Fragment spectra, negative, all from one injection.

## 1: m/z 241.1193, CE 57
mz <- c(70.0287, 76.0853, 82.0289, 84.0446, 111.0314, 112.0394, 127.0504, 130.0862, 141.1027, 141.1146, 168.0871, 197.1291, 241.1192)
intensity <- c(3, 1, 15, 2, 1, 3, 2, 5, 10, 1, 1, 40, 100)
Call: C11H17N2O4-; most likely C11H18N2O4 as [M-H]-. No structure assigned. Estimated probability 0.98. It comes off at 1.6 min.
Ranked candidates for C11H18N2O4 [M-H]-: Pyroglutamylleucine, CC(C)CC(NC(=O)C1CCC(=O)N1)C(=O)O 41%; PyroglutamylIsoleucine, CCC(C)C(NC(=O)C1CCC(=O)N1)C(=O)O 28%; 2-[(5-oxopyrrolidine-2-carbonyl)amino]hexanoic acid, CCCCC(NC(=O)C1CCC(=O)N1)C(=O)O 5%; not listed 26%

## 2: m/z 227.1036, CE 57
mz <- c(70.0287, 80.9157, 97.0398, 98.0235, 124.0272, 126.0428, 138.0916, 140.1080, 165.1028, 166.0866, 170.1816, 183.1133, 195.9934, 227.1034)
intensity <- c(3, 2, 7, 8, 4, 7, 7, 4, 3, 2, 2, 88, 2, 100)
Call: Ion formula C10H15N2O4-; adduct and structure open. May be an in-source fragment. Estimated probability 1.00. It comes off at 1.4 min.

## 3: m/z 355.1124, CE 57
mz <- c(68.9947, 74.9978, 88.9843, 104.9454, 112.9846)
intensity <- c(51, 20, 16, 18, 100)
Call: C13H18F3N2O6-; most likely C11H18N2O4 as [M+CF3COO]-. No structure assigned. This ion alone may not settle the call. Estimated probability 0.93. It comes off at 1.5 min.

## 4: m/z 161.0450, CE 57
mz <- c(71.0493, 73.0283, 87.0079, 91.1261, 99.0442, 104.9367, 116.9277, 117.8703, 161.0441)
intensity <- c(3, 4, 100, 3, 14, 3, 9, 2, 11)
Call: Ion formula C6H9O5-; adduct and structure open. Estimated probability 1.00. It comes off at 1.4 min.

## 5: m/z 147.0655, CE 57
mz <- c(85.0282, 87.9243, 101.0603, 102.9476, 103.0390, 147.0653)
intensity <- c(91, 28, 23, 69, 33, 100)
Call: Ion formula C6H11O4-; adduct and structure open. Estimated probability 0.98. It comes off at 1.4 min.

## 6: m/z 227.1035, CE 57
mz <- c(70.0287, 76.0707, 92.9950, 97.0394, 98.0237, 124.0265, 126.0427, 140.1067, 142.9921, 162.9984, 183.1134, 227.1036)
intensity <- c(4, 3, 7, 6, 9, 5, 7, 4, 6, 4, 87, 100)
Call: Ion formula C10H15N2O4-; adduct and structure open. Estimated probability 0.99. It comes off at 1.5 min.

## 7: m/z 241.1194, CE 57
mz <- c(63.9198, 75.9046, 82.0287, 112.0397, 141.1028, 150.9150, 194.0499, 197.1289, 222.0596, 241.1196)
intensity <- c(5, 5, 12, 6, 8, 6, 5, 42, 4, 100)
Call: C11H17N2O4-; most likely C11H18N2O4 as [M-H]-. No structure assigned. Estimated probability 0.95. It comes off at 1.5 min.
Ranked candidates for C11H18N2O4 [M-H]-: Pyroglutamylleucine, CC(C)CC(NC(=O)C1CCC(=O)N1)C(=O)O 41%; PyroglutamylIsoleucine, CCC(C)C(NC(=O)C1CCC(=O)N1)C(=O)O 28%; 2-[(5-oxopyrrolidine-2-carbonyl)amino]hexanoic acid, CCCCC(NC(=O)C1CCC(=O)N1)C(=O)O 5%; not listed 26%

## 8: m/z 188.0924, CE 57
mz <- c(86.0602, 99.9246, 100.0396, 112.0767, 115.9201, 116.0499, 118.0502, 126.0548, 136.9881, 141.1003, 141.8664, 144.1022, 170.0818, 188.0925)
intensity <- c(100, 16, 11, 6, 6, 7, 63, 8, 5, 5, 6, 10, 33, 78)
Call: Ion formula C8H14NO4-; adduct and structure open. Estimated probability 1.00. It comes off at 1.5 min.

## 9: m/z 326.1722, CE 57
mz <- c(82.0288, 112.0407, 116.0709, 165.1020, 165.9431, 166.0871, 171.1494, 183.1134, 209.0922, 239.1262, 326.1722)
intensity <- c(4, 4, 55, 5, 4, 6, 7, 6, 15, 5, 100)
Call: Ion formula C15H24N3O5-; adduct and structure open. Estimated probability 1.00. It comes off at 1.6 min.

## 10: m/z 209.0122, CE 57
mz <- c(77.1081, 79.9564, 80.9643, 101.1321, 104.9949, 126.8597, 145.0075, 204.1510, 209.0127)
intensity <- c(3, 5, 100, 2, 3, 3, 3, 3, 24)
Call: C6H9O6S-; most likely C6H10O6S as [M-H]-. No structure assigned. Estimated probability 0.99. It comes off at 1.4 min.

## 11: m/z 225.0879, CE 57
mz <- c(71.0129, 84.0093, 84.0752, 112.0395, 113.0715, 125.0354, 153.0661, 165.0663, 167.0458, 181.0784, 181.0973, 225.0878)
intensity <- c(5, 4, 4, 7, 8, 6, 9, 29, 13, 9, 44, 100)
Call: Ion formula C10H13N2O4-; adduct and structure open. Estimated probability 1.00. It comes off at 1.5 min.

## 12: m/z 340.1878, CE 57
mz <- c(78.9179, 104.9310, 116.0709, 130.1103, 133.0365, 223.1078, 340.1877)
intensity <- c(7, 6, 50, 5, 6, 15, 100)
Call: Ion formula C16H26N3O5-; adduct and structure open. Estimated probability 0.99. It comes off at 1.4 min.

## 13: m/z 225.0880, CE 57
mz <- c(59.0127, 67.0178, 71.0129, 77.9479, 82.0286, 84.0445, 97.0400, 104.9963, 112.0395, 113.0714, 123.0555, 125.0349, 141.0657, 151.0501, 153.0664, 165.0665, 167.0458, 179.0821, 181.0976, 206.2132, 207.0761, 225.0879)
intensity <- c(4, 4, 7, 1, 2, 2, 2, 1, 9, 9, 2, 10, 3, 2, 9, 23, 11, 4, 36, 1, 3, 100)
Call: Ion formula C10H13N2O4-; adduct and structure open. Estimated probability 1.00. It comes off at 1.4 min.

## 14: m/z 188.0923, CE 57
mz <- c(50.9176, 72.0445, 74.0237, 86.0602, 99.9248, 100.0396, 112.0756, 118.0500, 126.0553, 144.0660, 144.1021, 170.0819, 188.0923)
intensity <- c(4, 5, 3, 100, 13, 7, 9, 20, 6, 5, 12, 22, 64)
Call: Ion formula C8H14NO4-; adduct and structure open. Estimated probability 1.00. It comes off at 1.4 min.

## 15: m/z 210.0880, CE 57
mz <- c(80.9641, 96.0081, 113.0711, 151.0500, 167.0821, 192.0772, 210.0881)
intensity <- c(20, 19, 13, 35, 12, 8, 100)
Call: C9H12N3O3-; most likely C9H13N3O3 as [M-H]-. No structure assigned. Likely class: Carboxylic acids and derivatives. Estimated probability 0.99. It comes off at 1.4 min.
Ranked candidates for C9H13N3O3 [M-H]-: NC(=O)CC1NC(=O)C2CCCN2C1=O (in silico) 17%; not listed 83%

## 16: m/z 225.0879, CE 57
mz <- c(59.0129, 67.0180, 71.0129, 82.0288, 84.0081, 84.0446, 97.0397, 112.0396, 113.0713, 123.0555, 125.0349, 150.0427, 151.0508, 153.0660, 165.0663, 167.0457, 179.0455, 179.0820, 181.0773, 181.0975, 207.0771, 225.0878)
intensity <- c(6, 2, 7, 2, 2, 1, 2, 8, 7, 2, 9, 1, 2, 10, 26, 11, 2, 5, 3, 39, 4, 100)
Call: Ion formula C10H13N2O4-; adduct and structure open. Estimated probability 1.00. It comes off at 1.4 min.

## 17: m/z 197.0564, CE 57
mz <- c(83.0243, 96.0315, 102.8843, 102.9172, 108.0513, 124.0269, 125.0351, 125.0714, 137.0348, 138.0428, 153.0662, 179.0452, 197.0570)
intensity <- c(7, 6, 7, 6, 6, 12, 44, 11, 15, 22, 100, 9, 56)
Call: Ion formula C8H9N2O4-; adduct and structure open. Estimated probability 1.00. It comes off at 1.5 min.

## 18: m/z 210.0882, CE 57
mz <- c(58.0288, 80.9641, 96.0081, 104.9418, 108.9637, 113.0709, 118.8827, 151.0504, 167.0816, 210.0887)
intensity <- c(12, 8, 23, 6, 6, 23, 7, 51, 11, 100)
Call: Ion formula C9H12N3O3-; adduct and structure open. Likely class: Carboxylic acids and derivatives. Estimated probability 0.93. It comes off at 1.5 min.

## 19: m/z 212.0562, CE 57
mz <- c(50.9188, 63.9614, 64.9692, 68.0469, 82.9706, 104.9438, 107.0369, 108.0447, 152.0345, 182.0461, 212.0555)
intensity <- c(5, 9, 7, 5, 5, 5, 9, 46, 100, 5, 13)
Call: Ion formula C9H10NO5-; adduct and structure open. Estimated probability 0.99. It comes off at 1.5 min.

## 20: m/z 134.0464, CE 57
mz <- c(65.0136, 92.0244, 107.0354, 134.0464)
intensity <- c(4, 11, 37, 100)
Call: C5H5N5, seen as [M-H]-. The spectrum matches Adenine, Nc1nc[nH]c2ncnc1-2 (MSI level 2). It comes off at 1.6 min.

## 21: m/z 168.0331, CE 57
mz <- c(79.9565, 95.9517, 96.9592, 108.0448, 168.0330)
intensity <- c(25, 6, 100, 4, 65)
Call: C4H10NO4S-; most likely C4H11NO4S as [M-H]-. No structure assigned. Likely class: Organic sulfuric acids and derivatives. Estimated probability 1.00. It comes off at 1.5 min.
Ranked candidates for C4H11NO4S [M-H]-: [2-(dimethylamino)ethoxy]sulfonic acid, CN(C)CCOS(=O)(=O)O 18%; 2-(ethylamino)ethyl hydrogen sulfate, CCNCCOS(=O)(=O)O 7%; (2-amino-2-methylpropyl) hydrogen sulfate, CC(C)(N)COS(=O)(=O)O 3%; not listed 72%

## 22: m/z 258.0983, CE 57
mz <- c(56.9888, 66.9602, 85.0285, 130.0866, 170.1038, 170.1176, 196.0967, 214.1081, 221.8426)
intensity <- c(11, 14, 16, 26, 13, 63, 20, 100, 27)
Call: C11H16NO6-; most likely C11H17NO6 as [M-H]-. No structure assigned. Likely class: Carboxylic acids and derivatives. Estimated probability 0.97. It comes off at 1.6 min.

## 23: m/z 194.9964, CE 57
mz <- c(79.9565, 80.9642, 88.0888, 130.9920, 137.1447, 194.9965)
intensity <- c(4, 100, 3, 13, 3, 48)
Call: C5H7O6S-; most likely C5H8O6S as [M-H]-. No structure assigned. Estimated probability 0.99. It comes off at 1.5 min.
Ranked candidates for C5H8O6S [M-H]-: O=C(O)C(=O)CCCS(=O)(=O)O (in silico) 7%; 2-oxo-4-sulfopentanoic acid, CC(CC(=O)C(=O)O)S(=O)(=O)O 5%; COC(=O)C(=O)CCS(=O)(=O)O (in silico) 3%; not listed 85%

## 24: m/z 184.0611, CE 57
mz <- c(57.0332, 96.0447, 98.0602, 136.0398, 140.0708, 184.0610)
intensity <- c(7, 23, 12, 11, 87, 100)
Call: C8H10NO4-; most likely C8H11NO4 as [M-H]-. No structure assigned. Estimated probability 0.93. It comes off at 1.4 min.
Ranked candidates for C8H11NO4 [M-H]-: Eglumegad, NC1(C(=O)O)CCC2C(C(=O)O)C21 28%; 1-(2-oxopropanoyl)pyrrolidine-2-carboxylic acid, CC(=O)C(=O)N1CCCC1C(=O)O 4%; not listed 68%

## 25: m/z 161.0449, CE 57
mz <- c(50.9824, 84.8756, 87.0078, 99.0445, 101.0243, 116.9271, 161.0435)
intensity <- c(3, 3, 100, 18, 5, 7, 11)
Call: Ion formula C6H9O5-; adduct and structure open. Estimated probability 1.00. It comes off at 1.6 min.

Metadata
Instrument: Thermo Q Exactive HF hybrid Orbitrap
Preparation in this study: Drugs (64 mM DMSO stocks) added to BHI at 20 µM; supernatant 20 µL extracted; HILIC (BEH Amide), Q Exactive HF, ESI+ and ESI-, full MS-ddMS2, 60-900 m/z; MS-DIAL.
This injection: run type: pooled QC; factor: Pool; sample source: bacterial growth media; chromatography: HILIC; ACQUITY UPLC BEH Amide (150 x 2.1mm,1.7um); material: Media
Study: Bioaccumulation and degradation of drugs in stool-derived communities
